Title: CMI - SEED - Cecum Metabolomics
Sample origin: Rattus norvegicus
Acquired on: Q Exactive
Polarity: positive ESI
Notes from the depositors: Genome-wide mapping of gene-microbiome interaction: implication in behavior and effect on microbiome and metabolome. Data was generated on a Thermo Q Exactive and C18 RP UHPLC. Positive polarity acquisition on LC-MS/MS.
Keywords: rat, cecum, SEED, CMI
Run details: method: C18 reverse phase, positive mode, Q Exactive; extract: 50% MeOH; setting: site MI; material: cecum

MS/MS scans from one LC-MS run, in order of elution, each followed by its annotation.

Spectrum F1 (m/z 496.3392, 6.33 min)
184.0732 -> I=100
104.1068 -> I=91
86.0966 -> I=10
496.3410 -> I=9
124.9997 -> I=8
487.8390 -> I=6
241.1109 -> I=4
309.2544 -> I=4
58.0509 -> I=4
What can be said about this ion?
[M+H]+ of LPC 16:0, C24H50NO7P (rule-based lipid annotation).
Annotated peaks: 86.0966 C5H12N+; 104.1068 C5H14NO+; 124.9997 C2H6O4P+; 184.0732 C5H15NO4P+; 309.2544 C16H38O3P+; 496.3410 C24H51NO7P+ (precursor)

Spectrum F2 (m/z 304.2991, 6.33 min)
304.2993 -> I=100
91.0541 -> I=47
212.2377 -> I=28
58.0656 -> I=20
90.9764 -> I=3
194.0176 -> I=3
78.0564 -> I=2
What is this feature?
Benzododecinium, CCCCCCCCCCCC[N+](C)(C)Cc1ccccc1 or a close isomer (C21H38N, [M]+). Likely class: Benzene and substituted derivatives.
Annotated peaks: 58.0656 C3H8N+; 91.0541 C7H7+; 212.2377 C14H30N+; 304.2993 C21H38N+ (precursor)
Possible structures for C21H38N [M]+ (probability): 0.97 Benzododecinium, CCCCCCCCCCCC[N+](C)(C)Cc1ccccc1; 0.03 other

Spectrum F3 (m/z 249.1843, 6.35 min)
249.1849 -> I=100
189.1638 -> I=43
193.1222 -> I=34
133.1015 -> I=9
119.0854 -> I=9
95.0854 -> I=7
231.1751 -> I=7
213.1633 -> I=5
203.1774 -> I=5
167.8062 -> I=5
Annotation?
Composition C16H25O2+; not identified further.
Annotated peaks: 95.0854 C7H11+; 119.0854 C9H11+; 133.1015 C10H13+; 189.1638 C14H21+; 193.1222 C12H17O2+; 213.1633 C16H21+; 231.1751 C16H23O+; 249.1849 C16H25O2+ (precursor)

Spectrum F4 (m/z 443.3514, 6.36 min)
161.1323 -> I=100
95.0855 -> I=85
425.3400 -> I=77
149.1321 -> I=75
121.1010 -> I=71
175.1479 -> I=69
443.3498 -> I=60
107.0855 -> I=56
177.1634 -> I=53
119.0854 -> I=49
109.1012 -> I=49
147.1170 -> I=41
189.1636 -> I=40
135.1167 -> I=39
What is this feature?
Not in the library, but it fragments like 22-Hydoxy-2-hopen-1-one (CC(C)(O)C1CCC2(C)C1CCC1(C)C2CCC2C3(C)C(=O)C=CC(C)(C)C3CCC21C) offset by +1.9793 = +O -CH2. Likely C29H46O3, observed as [M+H]+. The formula is firmer than the structure.
Annotated peaks: 95.0855 C7H11+; 107.0855 C8H11+; 109.1012 C8H13+; 119.0854 C9H11+; 121.1010 C9H13+; 135.1167 C10H15+; 147.1170 C11H15+; 149.1321 C11H17+; 161.1323 C12H17+; 175.1479 C13H19+; 177.1634 C13H21+; 189.1636 C14H21+; 425.3400 C29H45O2+; 443.3498 C29H47O3+ (precursor)

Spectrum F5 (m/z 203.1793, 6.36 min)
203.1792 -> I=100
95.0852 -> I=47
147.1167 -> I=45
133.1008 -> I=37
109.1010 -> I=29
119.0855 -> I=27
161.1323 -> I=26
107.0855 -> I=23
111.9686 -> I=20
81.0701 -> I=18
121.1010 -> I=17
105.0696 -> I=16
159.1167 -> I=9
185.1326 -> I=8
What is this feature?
Composition C15H23+; not identified further.
Annotated peaks: 81.0701 C6H9+; 95.0852 C7H11+; 105.0696 C8H9+; 107.0855 C8H11+; 109.1010 C8H13+; 119.0855 C9H11+; 121.1010 C9H13+; 133.1008 C10H13+; 147.1167 C11H15+; 159.1167 C12H15+; 161.1323 C12H17+; 203.1792 C15H23+ (precursor)

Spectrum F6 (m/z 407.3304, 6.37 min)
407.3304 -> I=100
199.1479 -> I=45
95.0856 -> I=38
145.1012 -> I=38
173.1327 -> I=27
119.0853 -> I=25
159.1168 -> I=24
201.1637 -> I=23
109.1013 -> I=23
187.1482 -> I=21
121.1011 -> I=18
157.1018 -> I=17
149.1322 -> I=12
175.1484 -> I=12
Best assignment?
Composition C29H43O+; not identified further.
Annotated peaks: 95.0856 C7H11+; 109.1013 C8H13+; 119.0853 C9H11+; 121.1011 C9H13+; 145.1012 C11H13+; 149.1322 C11H17+; 157.1018 C12H13+; 159.1168 C12H15+; 173.1327 C13H17+; 175.1484 C13H19+; 187.1482 C14H19+; 199.1479 C15H19+; 201.1637 C15H21+; 407.3304 C29H43O+ (precursor)

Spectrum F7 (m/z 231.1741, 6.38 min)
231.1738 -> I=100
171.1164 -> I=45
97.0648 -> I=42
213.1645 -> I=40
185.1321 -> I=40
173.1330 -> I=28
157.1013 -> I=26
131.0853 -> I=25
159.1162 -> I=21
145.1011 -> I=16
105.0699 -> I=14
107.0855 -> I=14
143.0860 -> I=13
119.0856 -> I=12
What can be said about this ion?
Composition C16H23O+; not identified further.
Annotated peaks: 97.0648 C6H9O+; 105.0699 C8H9+; 107.0855 C8H11+; 119.0856 C9H11+; 131.0853 C10H11+; 143.0860 C11H11+; 145.1011 C11H13+; 157.1013 C12H13+; 159.1162 C12H15+; 171.1164 C13H15+; 173.1330 C13H17+; 185.1321 C14H17+; 213.1645 C16H21+; 231.1738 C16H23O+ (precursor)

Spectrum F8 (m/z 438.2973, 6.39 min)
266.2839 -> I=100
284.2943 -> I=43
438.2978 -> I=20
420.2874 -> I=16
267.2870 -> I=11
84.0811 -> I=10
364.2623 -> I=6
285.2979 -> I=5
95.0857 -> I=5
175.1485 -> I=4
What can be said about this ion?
[M+H]+ of C21H44NO6P. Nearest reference: LPE O-16:1; the fit is partial. Belongs to ether lysophosphatidylethanolamine.
Annotated peaks: 84.0811 C5H10N+; 95.0857 C7H11+; 266.2839 C18H36N+; 284.2943 C18H38NO+; 364.2623 C18H39NO4P+; 420.2874 C21H43NO5P+; 438.2978 C21H45NO6P+ (precursor)

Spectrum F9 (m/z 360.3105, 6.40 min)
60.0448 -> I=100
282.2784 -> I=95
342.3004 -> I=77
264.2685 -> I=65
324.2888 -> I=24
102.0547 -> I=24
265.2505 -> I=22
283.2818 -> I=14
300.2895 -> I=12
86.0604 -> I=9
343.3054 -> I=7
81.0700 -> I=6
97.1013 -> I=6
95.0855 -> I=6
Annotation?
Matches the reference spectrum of Cer 20:0;O3: C20H41NO4, ion [M+H]+. (ceramide).
Annotated peaks: 60.0448 C2H6NO+; 81.0700 C6H9+; 86.0604 C4H8NO+; 95.0855 C7H11+; 97.1013 C7H13+; 102.0547 C4H8NO2+; 264.2685 C18H34N+; 282.2784 C18H36NO+; 300.2895 C18H38NO2+; 324.2888 C20H38NO2+; 342.3004 C20H40NO3+

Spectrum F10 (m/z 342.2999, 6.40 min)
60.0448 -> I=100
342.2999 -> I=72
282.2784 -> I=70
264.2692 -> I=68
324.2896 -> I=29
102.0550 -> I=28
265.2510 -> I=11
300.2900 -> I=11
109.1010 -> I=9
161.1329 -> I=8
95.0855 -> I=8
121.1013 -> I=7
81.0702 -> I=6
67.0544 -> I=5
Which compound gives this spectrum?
Composition C20H40NO3+; not identified further.
Annotated peaks: 60.0448 C2H6NO+; 67.0544 C5H7+; 81.0702 C6H9+; 95.0855 C7H11+; 102.0550 C4H8NO2+; 109.1010 C8H13+; 121.1013 C9H13+; 161.1329 C12H17+; 264.2692 C18H34N+; 282.2784 C18H36NO+; 300.2900 C18H38NO2+; 324.2896 C20H38NO2+; 342.2999 C20H40NO3+ (precursor)

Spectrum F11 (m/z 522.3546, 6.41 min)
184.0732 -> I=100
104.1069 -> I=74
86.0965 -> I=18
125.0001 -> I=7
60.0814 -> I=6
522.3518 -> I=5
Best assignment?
Lipid: LPC 18:1 (C26H52NO7P, [M+H]+). Double-bond position and branching are not determined.
Annotated peaks: 60.0814 C3H10N+; 86.0965 C5H12N+; 104.1069 C5H14NO+; 125.0001 C2H6O4P+; 184.0732 C5H15NO4P+; 522.3518 C26H53NO7P+ (precursor)

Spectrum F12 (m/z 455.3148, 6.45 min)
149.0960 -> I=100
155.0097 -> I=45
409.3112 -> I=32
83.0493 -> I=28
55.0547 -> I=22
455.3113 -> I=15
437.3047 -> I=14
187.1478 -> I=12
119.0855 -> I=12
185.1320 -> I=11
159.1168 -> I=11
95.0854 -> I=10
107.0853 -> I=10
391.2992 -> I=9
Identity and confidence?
Composition C29H43O4+; not identified further.
Annotated peaks: 55.0547 C4H7+; 83.0493 C5H7O+; 95.0854 C7H11+; 107.0853 C8H11+; 119.0855 C9H11+; 149.0960 C10H13O+; 159.1168 C12H15+; 185.1320 C14H17+; 187.1478 C14H19+; 391.2992 C28H39O+; 409.3112 C28H41O2+; 437.3047 C29H41O3+; 455.3113 C29H43O4+ (precursor)
Possible structures for C29H42O4 [M+H]+ (probability): 0.19 CC1(C)CCC2(C(=O)O)CCC3C(=CC(=O)C4C3(C)CCC3C(C)(C)C(=O)CCC34C)C2C1; 0.05 CC1C(=O)CCC2(C)C3=CC(=O)C4C5CC(C)(C)CCC5(C(=O)O)CCC4(C)C3(C)CCC12; 0.03 C=C1CCC2(C(=O)O)CCC3(C)C(=CCC4C5(C)CCC(O)C(C)(C=O)C5CCC43C)C2C1; 0.73 other

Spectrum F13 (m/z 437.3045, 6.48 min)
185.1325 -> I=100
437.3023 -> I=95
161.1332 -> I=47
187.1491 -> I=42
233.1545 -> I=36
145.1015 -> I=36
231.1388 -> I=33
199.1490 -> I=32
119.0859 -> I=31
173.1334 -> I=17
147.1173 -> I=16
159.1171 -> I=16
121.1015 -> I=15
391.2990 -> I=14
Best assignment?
Composition C29H41O3+; not identified further.
Annotated peaks: 119.0859 C9H11+; 121.1015 C9H13+; 145.1015 C11H13+; 147.1173 C11H15+; 159.1171 C12H15+; 161.1332 C12H17+; 173.1334 C13H17+; 185.1325 C14H17+; 199.1490 C15H19+; 231.1388 C15H19O2+; 233.1545 C15H21O2+; 391.2990 C28H39O+; 437.3023 C29H41O3+ (precursor)

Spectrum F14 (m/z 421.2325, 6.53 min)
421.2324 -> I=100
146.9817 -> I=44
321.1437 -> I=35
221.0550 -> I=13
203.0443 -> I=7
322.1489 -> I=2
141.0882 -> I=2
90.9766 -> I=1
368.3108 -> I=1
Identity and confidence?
Ion C18H39NaO7P+, likely [M+Na]+ of C18H39O7P; structure open. Likely class: Organic phosphoric acids and derivatives.
Annotated peaks: 146.9817 C2H5NaO4P+; 203.0443 C6H13NaO4P+; 221.0550 C6H15NaO5P+; 321.1437 C12H27NaO6P+; 421.2324 C18H39NaO7P+ (precursor)
Possible structures for C18H39O7P [M+Na]+ (probability): 0.17 Tri(butoxyethyl)phosphate, CCCCOCCOP(=O)(OCCOCCCC)OCCOCCCC; 0.83 other

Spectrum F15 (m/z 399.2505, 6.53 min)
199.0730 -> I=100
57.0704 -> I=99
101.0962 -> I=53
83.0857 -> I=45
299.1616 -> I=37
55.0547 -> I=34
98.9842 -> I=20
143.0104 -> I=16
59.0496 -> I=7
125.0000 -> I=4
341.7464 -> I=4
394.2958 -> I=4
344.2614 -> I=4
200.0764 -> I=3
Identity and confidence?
C18H39O7P, seen as [M+H]+; assigned to Tri(butoxyethyl)phosphate, CCCCOCCOP(=O)(OCCOCCCC)OCCOCCCC. Likely class: Organic phosphoric acids and derivatives.
Annotated peaks: 55.0547 C4H7+; 57.0704 C4H9+; 59.0496 C3H7O+; 83.0857 C6H11+; 98.9842 H4O4P+; 101.0962 C6H13O+; 125.0000 C2H6O4P+; 143.0104 C2H8O5P+; 199.0730 C6H16O5P+; 299.1616 C12H28O6P+
Possible structures for C18H39O7P [M+H]+ (probability): 0.97 Tri(butoxyethyl)phosphate, CCCCOCCOP(=O)(OCCOCCCC)OCCOCCCC; 0.03 other

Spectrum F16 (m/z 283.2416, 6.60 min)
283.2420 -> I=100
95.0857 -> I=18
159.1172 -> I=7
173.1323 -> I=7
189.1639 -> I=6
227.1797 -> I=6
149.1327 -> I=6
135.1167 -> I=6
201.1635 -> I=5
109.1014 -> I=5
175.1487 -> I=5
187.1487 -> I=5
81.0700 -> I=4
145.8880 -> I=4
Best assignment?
Composition C21H31+; not identified further.
Annotated peaks: 81.0700 C6H9+; 95.0857 C7H11+; 109.1014 C8H13+; 135.1167 C10H15+; 149.1327 C11H17+; 159.1172 C12H15+; 173.1323 C13H17+; 175.1487 C13H19+; 187.1487 C14H19+; 189.1639 C14H21+; 201.1635 C15H21+; 227.1797 C17H23+; 283.2420 C21H31+ (precursor)

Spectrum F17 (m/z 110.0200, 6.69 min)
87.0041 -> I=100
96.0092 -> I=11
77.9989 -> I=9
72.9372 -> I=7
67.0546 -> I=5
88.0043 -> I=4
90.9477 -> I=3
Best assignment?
No annotation.

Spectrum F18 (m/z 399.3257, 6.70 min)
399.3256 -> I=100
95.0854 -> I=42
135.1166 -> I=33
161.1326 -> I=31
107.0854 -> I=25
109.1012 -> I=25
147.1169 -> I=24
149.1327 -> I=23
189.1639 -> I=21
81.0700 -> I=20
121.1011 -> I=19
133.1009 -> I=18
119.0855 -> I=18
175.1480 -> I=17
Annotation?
Composition C27H43O2+; not identified further. Likely class: Steroids and steroid derivatives.
Annotated peaks: 81.0700 C6H9+; 95.0854 C7H11+; 107.0854 C8H11+; 109.1012 C8H13+; 119.0855 C9H11+; 121.1011 C9H13+; 133.1009 C10H13+; 135.1166 C10H15+; 147.1169 C11H15+; 149.1327 C11H17+; 161.1326 C12H17+; 175.1480 C13H19+; 189.1639 C14H21+; 399.3256 C27H43O2+ (precursor)
Possible structures (probability): 0.07 3-hydroxy-5-cholestenoic acid, CC(CCCC(C)C1CCC2C3CC=C4CC(O)CCC4(C)C3CCC12C)C(=O)O as [M+H-H2O]+; 0.06 3beta,7beta-Dihydroxy-5beta-cholestan-26-oic acid, CC(CCCC(C)C1CCC2C3C(O)CC4CC(O)CCC4(C)C3CCC12C)C(=O)O as [M+H-2H2O]+; 0.87 other

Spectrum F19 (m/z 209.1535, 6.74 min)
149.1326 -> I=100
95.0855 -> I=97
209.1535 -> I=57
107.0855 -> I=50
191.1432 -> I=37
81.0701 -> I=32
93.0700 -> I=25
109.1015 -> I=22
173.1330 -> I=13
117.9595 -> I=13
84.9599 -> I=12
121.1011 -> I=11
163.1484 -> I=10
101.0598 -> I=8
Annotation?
Composition C13H21O2+; not identified further.
Annotated peaks: 81.0701 C6H9+; 93.0700 C7H9+; 95.0855 C7H11+; 101.0598 C5H9O2+; 107.0855 C8H11+; 109.1015 C8H13+; 121.1011 C9H13+; 149.1326 C11H17+; 163.1484 C12H19+; 173.1330 C13H17+; 191.1432 C13H19O+; 209.1535 C13H21O2+ (precursor)

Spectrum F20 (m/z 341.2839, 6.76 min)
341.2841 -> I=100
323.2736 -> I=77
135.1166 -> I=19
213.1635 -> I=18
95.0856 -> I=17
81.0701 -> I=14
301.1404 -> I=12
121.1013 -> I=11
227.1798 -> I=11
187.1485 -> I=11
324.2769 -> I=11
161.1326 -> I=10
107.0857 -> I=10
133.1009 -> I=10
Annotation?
Composition C24H37O+; not identified further. Likely class: Steroids and steroid derivatives.
Annotated peaks: 81.0701 C6H9+; 95.0856 C7H11+; 107.0857 C8H11+; 121.1013 C9H13+; 133.1009 C10H13+; 135.1166 C10H15+; 161.1326 C12H17+; 187.1485 C14H19+; 213.1635 C16H21+; 227.1798 C17H23+; 323.2736 C24H35+; 341.2841 C24H37O+ (precursor)
Possible structures (probability): 0.04 CC(CCC=O)C1CCC2C3CCC4CC(O)CCC4(C)C3=CCC12C as [M+H-H2O]+; 0.03 CC(=O)CCCC1CCC2C3CC=C4CC(O)CCC4(C)C3CCC12C as [M+H-H2O]+; 0.03 Lithocholic acid, CC(CCC(=O)O)C1CCC2C3CCC4CC(O)CCC4(C)C3CCC12C as [M+H-2H2O]+; 0.90 other

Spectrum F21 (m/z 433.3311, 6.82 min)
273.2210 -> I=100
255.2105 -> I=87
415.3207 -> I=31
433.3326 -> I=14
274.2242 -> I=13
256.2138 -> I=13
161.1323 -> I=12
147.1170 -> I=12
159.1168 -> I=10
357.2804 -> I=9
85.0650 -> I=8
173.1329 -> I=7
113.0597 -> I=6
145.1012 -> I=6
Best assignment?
Composition C27H45O4+; not identified further.
Annotated peaks: 85.0650 C5H9O+; 113.0597 C6H9O2+; 145.1012 C11H13+; 147.1170 C11H15+; 159.1168 C12H15+; 161.1323 C12H17+; 173.1329 C13H17+; 255.2105 C19H27+; 273.2210 C19H29O+; 415.3207 C27H43O3+; 433.3326 C27H45O4+ (precursor)

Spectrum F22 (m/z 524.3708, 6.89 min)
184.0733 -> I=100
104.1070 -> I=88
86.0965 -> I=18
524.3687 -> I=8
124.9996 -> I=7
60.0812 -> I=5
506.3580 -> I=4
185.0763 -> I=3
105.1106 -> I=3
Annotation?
Fragments are those of a lysophosphatidylcholine. Mass fits LPC 18:0, C26H54NO7P, as [M+H]+.
Annotated peaks: 60.0812 C3H10N+; 86.0965 C5H12N+; 104.1070 C5H14NO+; 124.9996 C2H6O4P+; 184.0733 C5H15NO4P+; 524.3687 C26H55NO7P+ (precursor)

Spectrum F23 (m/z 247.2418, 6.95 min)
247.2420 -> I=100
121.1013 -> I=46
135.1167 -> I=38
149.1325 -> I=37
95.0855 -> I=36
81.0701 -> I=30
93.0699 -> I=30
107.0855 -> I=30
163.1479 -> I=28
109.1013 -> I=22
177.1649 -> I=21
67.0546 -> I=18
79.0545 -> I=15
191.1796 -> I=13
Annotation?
Composition C18H31+; not identified further.
Annotated peaks: 67.0546 C5H7+; 79.0545 C6H7+; 81.0701 C6H9+; 93.0699 C7H9+; 95.0855 C7H11+; 107.0855 C8H11+; 109.1013 C8H13+; 121.1013 C9H13+; 135.1167 C10H15+; 149.1325 C11H17+; 163.1479 C12H19+; 191.1796 C14H23+; 247.2420 C18H31+ (precursor)

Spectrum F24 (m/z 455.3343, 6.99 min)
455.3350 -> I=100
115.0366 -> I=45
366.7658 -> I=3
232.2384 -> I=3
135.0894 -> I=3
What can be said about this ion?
Composition C24H48NaO6+; not identified further.
Annotated peaks: 115.0366 C3H8NaO3+; 455.3350 C24H48NaO6+ (precursor)

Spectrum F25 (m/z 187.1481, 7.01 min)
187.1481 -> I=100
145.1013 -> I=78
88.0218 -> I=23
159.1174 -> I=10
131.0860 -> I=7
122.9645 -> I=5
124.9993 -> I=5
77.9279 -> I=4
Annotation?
Composition C14H19+; not identified further.
Annotated peaks: 131.0860 C10H11+; 145.1013 C11H13+; 159.1174 C12H15+; 187.1481 C14H19+ (precursor)

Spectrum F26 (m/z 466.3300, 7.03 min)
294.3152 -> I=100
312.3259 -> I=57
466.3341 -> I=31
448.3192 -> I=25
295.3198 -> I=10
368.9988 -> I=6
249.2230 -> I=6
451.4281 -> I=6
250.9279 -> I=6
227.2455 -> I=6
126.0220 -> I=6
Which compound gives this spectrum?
Ion C23H49NO6P+, likely [M+H]+ of C23H48NO6P; structure open. Likely class: Glycerophospholipids.
Annotated peaks: 294.3152 C20H40N+; 312.3259 C20H42NO+; 448.3192 C23H47NO5P+; 466.3341 C23H49NO6P+ (precursor)
Possible structures for C23H48NO6P [M+H]+ (probability): 0.09 CCCCCCCCC=CCCCCCCCCNCCOP(=O)(O)OCC(O)CO (in silico); 0.91 other

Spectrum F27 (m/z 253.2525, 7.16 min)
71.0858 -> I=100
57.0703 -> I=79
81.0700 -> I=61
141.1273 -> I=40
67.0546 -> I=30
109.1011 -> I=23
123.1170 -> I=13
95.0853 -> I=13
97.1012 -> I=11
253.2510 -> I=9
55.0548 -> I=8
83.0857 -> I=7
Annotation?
Composition C17H33O+; not identified further. Likely class: Fatty Acyls.
Annotated peaks: 55.0548 C4H7+; 57.0703 C4H9+; 67.0546 C5H7+; 71.0858 C5H11+; 81.0700 C6H9+; 83.0857 C6H11+; 95.0853 C7H11+; 97.1012 C7H13+; 109.1011 C8H13+; 123.1170 C9H15+; 141.1273 C9H17O+; 253.2510 C17H33O+ (precursor)

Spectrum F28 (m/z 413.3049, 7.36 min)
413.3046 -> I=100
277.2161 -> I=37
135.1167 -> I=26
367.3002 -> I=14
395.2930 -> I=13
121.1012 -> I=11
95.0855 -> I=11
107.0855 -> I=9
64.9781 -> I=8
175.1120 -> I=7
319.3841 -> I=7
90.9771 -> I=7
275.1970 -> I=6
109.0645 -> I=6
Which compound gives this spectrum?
Composition C27H41O3+; not identified further. Likely class: Steroids and steroid derivatives.
Annotated peaks: 95.0855 C7H11+; 107.0855 C8H11+; 109.0645 C7H9O+; 121.1012 C9H13+; 135.1167 C10H15+; 175.1120 C12H15O+; 277.2161 C18H29O2+; 367.3002 C26H39O+; 395.2930 C27H39O2+; 413.3046 C27H41O3+ (precursor)

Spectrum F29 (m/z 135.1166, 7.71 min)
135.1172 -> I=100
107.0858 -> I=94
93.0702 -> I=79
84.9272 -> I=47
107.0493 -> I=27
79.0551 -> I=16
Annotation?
Composition C10H15+; not identified further.
Annotated peaks: 79.0551 C6H7+; 93.0702 C7H9+; 107.0858 C8H11+; 135.1172 C10H15+ (precursor)

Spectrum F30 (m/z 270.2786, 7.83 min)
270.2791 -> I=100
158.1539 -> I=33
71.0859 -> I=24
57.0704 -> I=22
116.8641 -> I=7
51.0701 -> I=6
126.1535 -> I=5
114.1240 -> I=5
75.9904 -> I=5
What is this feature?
Ion C17H36NO+, likely [M+H]+ of C17H35NO; structure open.
Annotated peaks: 57.0704 C4H9+; 71.0859 C5H11+; 158.1539 C9H20NO+; 270.2791 C17H36NO+ (precursor)
Possible structures for C17H35NO [M+H]+ (probability): 0.28 N,N-bis(2-ethylhexyl)formamide, CCCCC(CC)CN(C=O)CC(CC)CCCC; 0.06 N,N-dioctylformamide, CCCCCCCCN(C=O)CCCCCCCC; 0.04 N-octylnonanamide, CCCCCCCCNC(=O)CCCCCCCC; 0.62 other
